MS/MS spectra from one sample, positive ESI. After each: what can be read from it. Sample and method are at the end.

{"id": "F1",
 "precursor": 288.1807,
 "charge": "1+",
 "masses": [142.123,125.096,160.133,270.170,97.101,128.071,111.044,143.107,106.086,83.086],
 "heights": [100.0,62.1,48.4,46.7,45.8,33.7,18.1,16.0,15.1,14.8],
 "assignment": ["C8H16NO+","C8H13O+","C8H18NO2+","C14H24NO4+ (H2O lost)","C7H13+","C6H10NO2+","C6H7O2+","C8H15O2+","C4H12NO2+","C6H11+"]}
ID: Ion C14H26NO5+, likely [M+H]+ of C14H25NO5; structure open. Confidence 0.97. Elutes at 6.1 min.

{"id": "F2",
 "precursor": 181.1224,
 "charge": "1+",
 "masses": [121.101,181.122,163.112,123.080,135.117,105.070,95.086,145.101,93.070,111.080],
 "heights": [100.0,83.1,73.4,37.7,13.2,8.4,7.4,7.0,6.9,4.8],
 "assignment": ["C9H13+ (C2H4O2 lost)","C11H17O2+ precursor","C11H15O+ (H2O lost)","C8H11O+ (C3H6O lost)","C10H15+ (CH2O2 lost)","C8H9+ (C3H8O2 lost)","C7H11+ (C4H6O2 lost)","C11H13+ (2 H2O lost)","C7H9+ (C4H8O2 lost)","C7H11O+ (C4H6O lost)"]}
ID: Ion formula C11H17O2+; adduct and structure open. Confidence 1.00. Elutes at 5.7 min.

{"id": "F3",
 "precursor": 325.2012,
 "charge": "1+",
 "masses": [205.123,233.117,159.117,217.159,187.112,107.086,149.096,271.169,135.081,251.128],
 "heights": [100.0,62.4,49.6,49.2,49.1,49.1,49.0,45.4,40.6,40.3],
 "assignment": ["C13H17O2+","","C12H15+","C15H21O+","","C8H11+","C10H13O+","C18H23O2+ (3 H2O lost)","C9H11O+","C14H19O4+ (C4H10O lost)"]}
ID: Ion formula C18H29O5+; adduct and structure open. Confidence 1.00. Elutes at 5.5 min.

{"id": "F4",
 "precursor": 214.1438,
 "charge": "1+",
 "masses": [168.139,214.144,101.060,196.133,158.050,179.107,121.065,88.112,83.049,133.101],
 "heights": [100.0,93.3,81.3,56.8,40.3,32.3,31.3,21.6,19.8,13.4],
 "assignment": ["C10H18NO+ (CH2O2 lost)","C11H20NO3+ precursor","C5H9O2+","C11H18NO2+ (H2O lost)","","C11H15O2+ (H2O + NH3 lost)","C8H9O+ (C3H11NO2 lost)","C5H14N+","C5H7O+","C10H13+ (CH7NO3 lost)"]}
ID: Ion C11H20NO3+, likely [M+H]+ of C11H19NO3; structure open. Confidence 0.97. Elutes at 5.6 min.

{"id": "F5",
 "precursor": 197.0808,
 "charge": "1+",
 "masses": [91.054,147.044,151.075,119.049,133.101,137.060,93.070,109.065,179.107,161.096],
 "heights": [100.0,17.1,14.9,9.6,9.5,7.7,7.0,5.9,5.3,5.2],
 "assignment": ["C7H7+","C9H7O2+ (CH6O2 lost)","C9H11O2+ (CH2O2 lost)","C8H7O+ (C2H6O3 lost)","","C8H9O2+ (C2H4O2 lost)","C7H9+","C7H9O+ (C3H4O3 lost)","",""]}
ID: Ion C10H13O4+, likely [M+H]+ of C10H12O4; structure open. Confidence 0.79. Elutes at 5.7 min.

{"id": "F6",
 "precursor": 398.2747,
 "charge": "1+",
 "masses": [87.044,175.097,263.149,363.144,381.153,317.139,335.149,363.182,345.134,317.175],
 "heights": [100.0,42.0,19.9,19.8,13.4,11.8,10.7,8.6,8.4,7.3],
 "assignment": ["C4H7O2+","C8H15O4+","","","","","","","",""]}
ID: Ion C18H40NO8+, likely [M+NH4]+ of C18H36O8; structure open. Confidence 0.97. Elutes at 5.9 min.

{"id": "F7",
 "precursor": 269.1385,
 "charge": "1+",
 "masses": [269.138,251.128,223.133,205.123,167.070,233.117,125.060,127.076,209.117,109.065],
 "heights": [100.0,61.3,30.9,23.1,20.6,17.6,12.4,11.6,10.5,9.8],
 "assignment": ["C14H21O5+ precursor","C14H19O4+ (H2O lost)","C13H19O3+ (CH2O2 lost)","C13H17O2+ (CH2O2 + H2O lost)","C9H11O3+","C14H17O3+ (2 H2O lost)","C7H9O2+","C7H11O2+","C12H17O3+ (C2H4O2 lost)","C7H9O+"]}
ID: Ion formula C14H21O5+; adduct and structure open. Confidence 1.00. Elutes at 5.7 min.

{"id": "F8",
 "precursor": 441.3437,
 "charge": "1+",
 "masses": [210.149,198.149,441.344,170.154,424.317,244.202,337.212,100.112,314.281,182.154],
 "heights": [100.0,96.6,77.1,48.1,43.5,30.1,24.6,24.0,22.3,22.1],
 "assignment": ["C12H20NO2+","C11H20NO2+","C23H45N4O4+ precursor","C10H20NO+","C23H42N3O4+ (NH3 lost)","C12H26N3O2+","","C6H14N+","C17H36N3O2+","C11H20NO+"]}
ID: Ion C23H45N4O4+, likely [M+H]+ of C23H44N4O4; structure open. Confidence 0.98. Elutes at 5.9 min.

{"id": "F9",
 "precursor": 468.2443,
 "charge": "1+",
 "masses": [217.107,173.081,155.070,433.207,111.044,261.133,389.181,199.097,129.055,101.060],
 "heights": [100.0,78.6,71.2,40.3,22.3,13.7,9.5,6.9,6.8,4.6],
 "assignment": ["C10H17O5+","C8H13O4+","C8H11O3+","C20H33O10+ (H2O + NH3 lost)","C6H7O2+","C12H21O6+","C18H29O9+ (C2H9NO2 lost)","C10H15O4+","C6H9O3+","C5H9O2+"]}
ID: Ion C20H38NO11+, likely [M+NH4]+ of C20H34O11; structure open. Class: Carboxylic acids and derivatives. Confidence 0.97. Elutes at 6.1 min.
Chance of each structure for C20H34O11 [M+NH4]+: O=C(O)CCCCC(=O)OCCOCCOCCOCCOC(=O)CCCCC(=O)O (0.07) | O=C(CCCCC(=O)OCCOCCOC(=O)CCCCC(=O)OCCO)OCCO (in silico) (0.05) | something else (0.88)

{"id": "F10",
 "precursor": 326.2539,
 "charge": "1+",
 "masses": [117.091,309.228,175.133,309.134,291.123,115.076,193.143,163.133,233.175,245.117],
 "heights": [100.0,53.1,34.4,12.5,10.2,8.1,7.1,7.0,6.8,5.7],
 "assignment": ["C6H13O2+","C15H33O6+ (NH3 lost)","C9H19O3+","","","C6H11O2+","C9H21O4+","C8H19O3+","C12H25O4+ (C3H11NO2 lost)",""]}
ID: Ion C15H36NO6+, likely [M+NH4]+ of C15H32O6; structure open. Class: Organooxygen compounds. Confidence 0.99. Elutes at 5.5 min.

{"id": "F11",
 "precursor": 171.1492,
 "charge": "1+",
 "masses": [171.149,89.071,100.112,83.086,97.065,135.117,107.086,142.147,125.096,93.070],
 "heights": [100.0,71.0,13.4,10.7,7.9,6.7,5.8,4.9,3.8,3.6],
 "assignment": ["C9H19N2O+ precursor","C3H9N2O+ (C6H10 lost)","C6H14N+ (C3H5NO lost)","C6H11+ (C3H8N2O lost)","C6H9O+ (C3H10N2 lost)","","C8H11+ (CH8N2O lost)","","C8H13O+ (CH6N2 lost)","C7H9+ (C2H10N2O lost)"]}
ID: Ion C9H19N2O+, likely [M+H]+ of C9H18N2O; structure open. Confidence 0.95. Elutes at 5.7 min.

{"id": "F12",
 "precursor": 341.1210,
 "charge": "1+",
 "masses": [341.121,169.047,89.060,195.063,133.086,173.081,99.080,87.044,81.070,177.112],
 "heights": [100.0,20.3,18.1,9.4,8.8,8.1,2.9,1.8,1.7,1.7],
 "assignment": ["C14H22NaO8+ precursor","C6H10NaO4+","C4H9O2+","C8H12NaO4+","C6H13O3+","C8H13O4+","C6H11O+","C4H7O2+","C6H9+","C8H17O4+"]}
ID: Ion C14H22NaO8+, likely [M+Na]+ of C14H22O8; structure open. Confidence 0.97. Elutes at 5.6 min.

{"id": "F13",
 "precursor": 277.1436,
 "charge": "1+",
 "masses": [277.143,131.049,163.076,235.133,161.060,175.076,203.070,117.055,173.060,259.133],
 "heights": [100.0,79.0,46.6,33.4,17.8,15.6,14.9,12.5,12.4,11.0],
 "assignment": ["C16H21O4+ precursor","C9H7O+","C10H11O2+","C14H19O3+ (C2H2O lost)","C10H9O2+","C11H11O2+","C12H11O3+ (C4H10O lost)","C5H9O3+","C11H9O2+","C16H19O3+ (H2O lost)"]}
ID: Ion formula C16H21O4+; adduct and structure open. Confidence 0.99. Elutes at 5.6 min.

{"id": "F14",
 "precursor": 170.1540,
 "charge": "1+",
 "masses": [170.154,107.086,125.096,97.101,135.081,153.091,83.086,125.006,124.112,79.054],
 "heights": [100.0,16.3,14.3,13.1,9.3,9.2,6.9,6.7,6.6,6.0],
 "assignment": ["C10H20NO+ precursor","C8H11+ (C2H9NO lost)","C8H13O+ (C2H7N lost)","C7H13+ (C3H7NO lost)","","","C6H11+ (C4H9NO lost)","","C8H14N+ (C2H6O lost)","C6H7+ (C4H13NO lost)"]}
ID: Ion formula C10H20NO+; adduct and structure open. Possibly formed in the source. Confidence 1.00. Elutes at 5.8 min.

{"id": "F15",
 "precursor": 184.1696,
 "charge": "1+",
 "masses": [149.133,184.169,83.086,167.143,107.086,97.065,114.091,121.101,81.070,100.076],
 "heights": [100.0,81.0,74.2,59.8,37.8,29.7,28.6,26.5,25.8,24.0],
 "assignment": ["C11H17+ (H2O + NH3 lost)","C11H22NO+ precursor","C6H11+","C11H19O+ (NH3 lost)","C8H11+ (C3H11NO lost)","C6H9O+ (C5H13N lost)","C6H12NO+ (C5H10 lost)","C9H13+ (C2H9NO lost)","C6H9+","C5H10NO+ (C6H12 lost)"]}
ID: Ion formula C11H22NO+; adduct and structure open. Confidence 1.00. Elutes at 6.0 min.

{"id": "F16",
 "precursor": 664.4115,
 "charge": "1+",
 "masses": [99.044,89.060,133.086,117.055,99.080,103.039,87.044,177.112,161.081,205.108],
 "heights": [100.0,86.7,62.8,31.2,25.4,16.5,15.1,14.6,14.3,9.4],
 "assignment": ["C5H7O2+","C4H9O2+","C6H13O3+","C5H9O3+","C6H11O+","C4H7O3+","C4H7O2+","C8H17O4+","C7H13O4+","C9H17O5+"]}
ID: Ion C29H62NO15+, likely [M+NH4]+ of C29H58O15; structure open. Confidence 0.96. Elutes at 5.8 min.

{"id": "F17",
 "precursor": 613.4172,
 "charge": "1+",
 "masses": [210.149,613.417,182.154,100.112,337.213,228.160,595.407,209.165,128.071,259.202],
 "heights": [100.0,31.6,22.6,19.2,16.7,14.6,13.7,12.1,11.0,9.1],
 "assignment": ["C12H20NO2+","C31H57N4O8+ precursor","C11H20NO+","C6H14N+","C18H29N2O4+","C12H22NO3+","C31H55N4O7+ (H2O lost)","C12H21N2O+","C6H10NO2+","C13H27N2O3+"]}
ID: Ion C31H57N4O8+, likely [M+H]+ of C31H56N4O8; structure open. Class: Fatty Acyls. Confidence 0.91. Elutes at 6.0 min.

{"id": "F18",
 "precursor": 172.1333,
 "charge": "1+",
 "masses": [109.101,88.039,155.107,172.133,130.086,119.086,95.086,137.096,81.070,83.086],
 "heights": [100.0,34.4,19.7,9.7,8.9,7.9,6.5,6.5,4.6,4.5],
 "assignment": ["C8H13+ (CH5NO2 lost)","","C9H15O2+ (NH3 lost)","C9H18NO2+ precursor","","C9H11+ (2 H2O + NH3 lost)","C7H11+ (C2H7NO2 lost)","C9H13O+ (H2O + NH3 lost)","C6H9+ (C3H9NO2 lost)","C6H11+ (C3H7NO2 lost)"]}
ID: Ion formula C9H18NO2+; adduct and structure open. Confidence 1.00. Elutes at 5.9 min.

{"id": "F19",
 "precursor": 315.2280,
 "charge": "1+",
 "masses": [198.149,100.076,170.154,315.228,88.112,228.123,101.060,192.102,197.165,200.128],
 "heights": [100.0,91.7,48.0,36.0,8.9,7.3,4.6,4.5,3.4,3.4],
 "assignment": ["C11H20NO2+","C5H10NO+","C10H20NO+","C16H31N2O4+ precursor","C5H14N+","C11H18NO4+ (C5H13N lost)","C5H9O2+","","",""]}
ID: Ion formula C16H31N2O4+; adduct and structure open. Confidence 1.00. Elutes at 5.7 min.

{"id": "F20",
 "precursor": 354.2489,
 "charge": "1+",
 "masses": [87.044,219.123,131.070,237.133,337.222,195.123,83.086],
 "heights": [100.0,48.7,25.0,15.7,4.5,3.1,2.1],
 "assignment": ["C4H7O2+","","C6H11O3+","C10H21O6+","C16H33O7+ (NH3 lost)","",""]}
ID: Ion C16H36NO7+, likely [M+NH4]+ of C16H32O7; structure open. Confidence 0.99. Elutes at 5.6 min.

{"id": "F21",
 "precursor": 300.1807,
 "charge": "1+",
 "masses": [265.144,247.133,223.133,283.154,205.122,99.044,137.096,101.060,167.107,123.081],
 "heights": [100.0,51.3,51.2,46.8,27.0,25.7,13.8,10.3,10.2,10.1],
 "assignment": ["C15H21O4+ (H2O + NH3 lost)","C15H19O3+ (2 H2O + NH3 lost)","C13H19O3+ (C2H7NO2 lost)","C15H23O5+ (NH3 lost)","C13H17O2+ (C2H9NO3 lost)","C5H7O2+","C9H13O+","C5H9O2+","C10H15O2+","C8H11O+"]}
ID: Ion C15H26NO5+, likely [M+NH4]+ of C15H22O5; structure open. Confidence 0.98. Elutes at 6.1 min.
Chance of each structure for C15H22O5 [M+NH4]+: 2,5,8,11,14-Pentadecanepentone, CC(=O)CCC(=O)CCC(=O)CCC(=O)CCC(C)=O (0.13) | something else (0.87)

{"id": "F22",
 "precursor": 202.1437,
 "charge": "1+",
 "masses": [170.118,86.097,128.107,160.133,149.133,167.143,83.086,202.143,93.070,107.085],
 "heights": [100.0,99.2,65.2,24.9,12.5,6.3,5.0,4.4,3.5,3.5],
 "assignment": ["C9H16NO2+ (CH4O lost)","C5H12N+","C7H14NO+ (C3H6O2 lost)","C8H18NO2+ (C2H2O lost)","","","C6H11+","C10H20NO3+ precursor","",""]}
ID: Ion C10H20NO3+, likely [M+H]+ of C10H19NO3; structure open. Class: Carboxylic acids and derivatives. Confidence 0.98. Elutes at 6.1 min.

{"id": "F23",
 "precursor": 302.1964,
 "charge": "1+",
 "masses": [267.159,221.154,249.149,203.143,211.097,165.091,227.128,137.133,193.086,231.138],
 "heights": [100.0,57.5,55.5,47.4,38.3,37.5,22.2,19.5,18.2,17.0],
 "assignment": ["C15H23O4+ (H2O + NH3 lost)","C14H21O2+ (CH7NO3 lost)","C15H21O3+ (2 H2O + NH3 lost)","C14H19O+ (CH9NO4 lost)","","C10H13O2+","C12H19O4+ (C3H9NO lost)","C10H17+","","C15H19O2+ (H9NO3 lost)"]}
ID: Ion C15H28NO5+, likely [M+NH4]+ of C15H24O5; structure open. Confidence 0.96. Elutes at 6.0 min.

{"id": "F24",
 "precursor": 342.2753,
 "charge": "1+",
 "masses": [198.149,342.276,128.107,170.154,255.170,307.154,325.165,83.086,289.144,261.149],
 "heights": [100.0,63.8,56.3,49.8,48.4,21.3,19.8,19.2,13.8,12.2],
 "assignment": ["C11H20NO2+","C18H36N3O3+ precursor","C7H14NO+","C10H20NO+","C13H23N2O3+ (C5H13N lost)","","","C6H11+","",""]}
ID: Ion C18H36N3O3+, likely [M+H]+ of C18H35N3O3; structure open. Class: Carboxylic acids and derivatives. Confidence 0.96. Elutes at 6.1 min.

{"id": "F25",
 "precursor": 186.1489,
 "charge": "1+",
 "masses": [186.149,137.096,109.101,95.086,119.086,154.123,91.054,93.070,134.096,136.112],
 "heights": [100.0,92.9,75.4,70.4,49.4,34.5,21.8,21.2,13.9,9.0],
 "assignment": ["C10H20NO2+ precursor","C9H13O+ (CH7NO lost)","C8H13+ (C2H7NO2 lost)","C7H11+ (C3H9NO2 lost)","C9H11+ (CH9NO2 lost)","C9H16NO+ (CH4O lost)","C7H7+ (C3H13NO2 lost)","C7H9+ (C3H11NO2 lost)","C9H12N+ (CH8O2 lost)","C9H14N+ (CH6O2 lost)"]}
ID: Ion formula C10H20NO2+; adduct and structure open. Confidence 1.00. Elutes at 5.9 min.

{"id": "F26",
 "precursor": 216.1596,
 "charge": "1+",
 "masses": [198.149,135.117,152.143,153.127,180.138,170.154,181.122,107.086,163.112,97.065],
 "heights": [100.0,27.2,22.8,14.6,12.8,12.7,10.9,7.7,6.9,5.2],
 "assignment": ["C11H20NO2+ (H2O lost)","C10H15+ (CH7NO3 lost)","C10H18N+ (CH2O2 + H2O lost)","C10H17O+ (CH5NO2 lost)","C11H18NO+ (2 H2O lost)","C10H20NO+ (CH2O2 lost)","C11H17O2+ (H2O + NH3 lost)","C8H11+","C11H15O+ (2 H2O + NH3 lost)","C6H9O+"]}
ID: Level 3: related to the [M+H]+ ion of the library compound, CCCC(C)CC(CN)CC(=O)O, with +CO (+27.9949 Da). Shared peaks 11, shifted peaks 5. Formula C11H21NO3, [M+H]+. The formula is firmer than the structure. Elutes at 5.9 min.

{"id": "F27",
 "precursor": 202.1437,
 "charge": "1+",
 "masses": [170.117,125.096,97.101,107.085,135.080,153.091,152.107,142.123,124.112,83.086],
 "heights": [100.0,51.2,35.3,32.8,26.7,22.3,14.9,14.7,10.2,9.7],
 "assignment": ["C9H16NO2+ (CH4O lost)","C8H13O+ (C2H7NO2 lost)","C7H13+","C8H11+ (C2H9NO3 lost)","C9H11O+ (CH9NO2 lost)","C9H13O2+ (CH7NO lost)","C9H14NO+ (CH6O2 lost)","C8H16NO+ (C2H4O2 lost)","C8H14N+ (C2H6O3 lost)","C6H11+"]}
ID: Ion formula C10H20NO3+; adduct and structure open. Class: Fatty Acyls. Confidence 1.00. Elutes at 5.7 min.

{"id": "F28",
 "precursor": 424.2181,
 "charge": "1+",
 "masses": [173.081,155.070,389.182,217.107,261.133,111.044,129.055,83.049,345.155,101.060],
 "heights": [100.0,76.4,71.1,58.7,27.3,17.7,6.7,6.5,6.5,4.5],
 "assignment": ["C8H13O4+","C8H11O3+","C18H29O9+ (H2O + NH3 lost)","C10H17O5+","C12H21O6+","C6H7O2+","C6H9O3+","C5H7O+","C16H25O8+ (C2H9NO2 lost)","C5H9O2+"]}
ID: Ion C18H34NO10+, likely [M+NH4]+ of C18H30O10; structure open. Confidence 0.99. Elutes at 5.9 min.
Chance of each structure for C18H30O10 [M+NH4]+: O=C(O)CCCCC(=O)OCCOCCOCCOC(=O)CCCCC(=O)O (0.30) | O=C(CCCCC(=O)OCCOC(=O)CCCCC(=O)OCCO)OCCO (0.05) | O=C(O)CCCCC(=O)OCCOCCOC(=O)CCCCC(=O)OCCO (in silico) (0.03) | something else (0.62)

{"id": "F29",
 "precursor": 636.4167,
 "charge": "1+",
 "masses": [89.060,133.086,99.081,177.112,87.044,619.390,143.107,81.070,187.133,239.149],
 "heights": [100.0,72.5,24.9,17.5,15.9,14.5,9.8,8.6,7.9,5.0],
 "assignment": ["C4H9O2+","C6H13O3+","C6H11O+","C8H17O4+","C4H7O2+","C28H59O14+ (NH3 lost)","C8H15O2+","C6H9+","C10H19O3+","C10H23O6+"]}
ID: Ion C28H62NO14+, likely [M+NH4]+ of C28H58O14; structure open. Confidence 0.99. Elutes at 5.6 min.

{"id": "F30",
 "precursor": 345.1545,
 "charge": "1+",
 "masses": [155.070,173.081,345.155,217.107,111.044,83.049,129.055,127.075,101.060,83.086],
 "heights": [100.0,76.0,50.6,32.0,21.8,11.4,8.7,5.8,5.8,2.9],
 "assignment": ["C8H11O3+","C8H13O4+","C16H25O8+ precursor","C10H17O5+","C6H7O2+","C5H7O+","C6H9O3+","C7H11O2+","C5H9O2+",""]}
ID: Ion formula C16H25O8+; adduct and structure open. Confidence 0.92. Elutes at 5.7 min.

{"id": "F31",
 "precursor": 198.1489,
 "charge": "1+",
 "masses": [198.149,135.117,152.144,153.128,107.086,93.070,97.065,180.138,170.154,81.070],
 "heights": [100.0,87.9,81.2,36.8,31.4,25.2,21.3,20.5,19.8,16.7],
 "assignment": ["C11H20NO2+ precursor","C10H15+ (CH5NO2 lost)","C10H18N+ (CH2O2 lost)","C10H17O+ (CH3NO lost)","C8H11+ (C3H9NO2 lost)","C7H9+","C6H9O+","C11H18NO+ (H2O lost)","C10H20NO+ (CO lost)","C6H9+"]}
ID: Ion formula C11H20NO2+; adduct and structure open. Confidence 1.00. Elutes at 5.9 min.

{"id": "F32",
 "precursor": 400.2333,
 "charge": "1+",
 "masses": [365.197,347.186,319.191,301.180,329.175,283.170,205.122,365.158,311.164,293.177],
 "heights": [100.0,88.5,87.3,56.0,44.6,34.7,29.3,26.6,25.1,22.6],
 "assignment": ["C20H29O6+ (H2O + NH3 lost)","C20H27O5+ (2 H2O + NH3 lost)","C19H27O4+ (CH7NO3 lost)","C19H25O3+ (CH9NO4 lost)","C20H25O4+ (H9NO3 lost)","C19H23O2+","C13H17O2+","","C20H23O3+ (H11NO4 lost)",""]}
ID: Ion C20H34NO7+, likely [M+NH4]+ of C20H30O7; structure open. Confidence 0.98. Elutes at 6.1 min.

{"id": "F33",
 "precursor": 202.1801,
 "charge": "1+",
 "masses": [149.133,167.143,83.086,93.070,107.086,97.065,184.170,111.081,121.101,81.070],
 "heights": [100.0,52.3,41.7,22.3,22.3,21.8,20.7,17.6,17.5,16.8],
 "assignment": ["C11H17+ (2 H2O + NH3 lost)","C11H19O+ (H2O + NH3 lost)","C6H11+","C7H9+","C8H11+ (C3H13NO2 lost)","C6H9O+","C11H22NO+ (H2O lost)","C7H11O+ (C4H13NO lost)","C9H13+ (C2H11NO2 lost)","C6H9+"]}
ID: Ion formula C11H24NO2+; adduct and structure open. Confidence 1.00. Elutes at 6.0 min.

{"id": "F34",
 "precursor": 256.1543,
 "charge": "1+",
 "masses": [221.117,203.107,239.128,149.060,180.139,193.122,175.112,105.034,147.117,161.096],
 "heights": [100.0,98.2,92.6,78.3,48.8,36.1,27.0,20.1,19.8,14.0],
 "assignment": ["C13H17O3+ (H2O + NH3 lost)","C13H15O2+ (2 H2O + NH3 lost)","C13H19O4+ (NH3 lost)","","C11H18NO+ (C2H4O3 lost)","C12H17O2+ (CH5NO2 lost)","C12H15O+ (CH7NO3 lost)","C7H5O+","C11H15+","C11H13O+ (C2H9NO3 lost)"]}
ID: Ion formula C13H22NO4+; adduct and structure open. Class: Benzene and substituted derivatives. Confidence 0.99. Elutes at 5.9 min.

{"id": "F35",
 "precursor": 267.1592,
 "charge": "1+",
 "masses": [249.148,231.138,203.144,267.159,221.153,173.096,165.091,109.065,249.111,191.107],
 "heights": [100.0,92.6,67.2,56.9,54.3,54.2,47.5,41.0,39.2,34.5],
 "assignment": ["C15H21O3+ (H2O lost)","C15H19O2+ (2 H2O lost)","C14H19O+ (CH2O2 + H2O lost)","C15H23O4+ precursor","C14H21O2+ (CH2O2 lost)","C12H13O+ (C3H10O3 lost)","C10H13O2+","C7H9O+","","C12H15O2+ (C3H8O2 lost)"]}
ID: Ion formula C15H23O4+; adduct and structure open. Class: Prenol lipids. Confidence 1.00. Elutes at 6.0 min.

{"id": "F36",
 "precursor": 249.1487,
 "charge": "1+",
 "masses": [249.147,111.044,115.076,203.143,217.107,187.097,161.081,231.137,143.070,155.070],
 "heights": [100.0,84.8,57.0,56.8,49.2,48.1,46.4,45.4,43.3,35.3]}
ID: Unassigned. Elutes at 5.6 min.

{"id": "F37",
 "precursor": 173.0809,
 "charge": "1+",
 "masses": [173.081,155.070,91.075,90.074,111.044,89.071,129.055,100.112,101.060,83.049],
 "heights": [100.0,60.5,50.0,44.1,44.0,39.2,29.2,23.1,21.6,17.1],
 "assignment": ["C8H13O4+ precursor","C8H11O3+ (H2O lost)","C4H11O2+ (C4H2O2 lost)","","C6H7O2+ (C2H6O2 lost)","","C6H9O3+ (C2H4O lost)","","C5H9O2+ (C3H4O2 lost)","C5H7O+ (C3H6O3 lost)"]}
ID: Ion formula C8H13O4+; adduct and structure open. Possibly formed in the source. Confidence 1.00. Elutes at 5.7 min.

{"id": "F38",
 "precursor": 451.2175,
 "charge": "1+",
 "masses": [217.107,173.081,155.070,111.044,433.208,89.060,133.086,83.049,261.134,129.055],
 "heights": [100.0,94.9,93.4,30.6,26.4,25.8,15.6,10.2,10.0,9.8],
 "assignment": ["C10H17O5+","C8H13O4+","C8H11O3+","C6H7O2+","C20H33O10+ (H2O lost)","C4H9O2+","C6H13O3+","C5H7O+","C12H21O6+","C6H9O3+"]}
ID: Ion C20H35O11+, likely [M+H]+ of C20H34O11; structure open. Class: Carboxylic acids and derivatives. Confidence 0.97. Elutes at 6.1 min.
Chance of each structure for C20H34O11 [M+H]+: O=C(O)CCCCC(=O)OCCOCCOC(=O)CCCCC(=O)OCCOCCO (in silico) (0.08) | O=C(CCCCC(=O)OCCOCCOC(=O)CCCCC(=O)OCCO)OCCO (in silico) (0.06) | something else (0.86)

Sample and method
MS platform: Q Exactive
Sample: run type: blank
Data set: Moorea2021 Diel PearlJam Recharge
MassIVE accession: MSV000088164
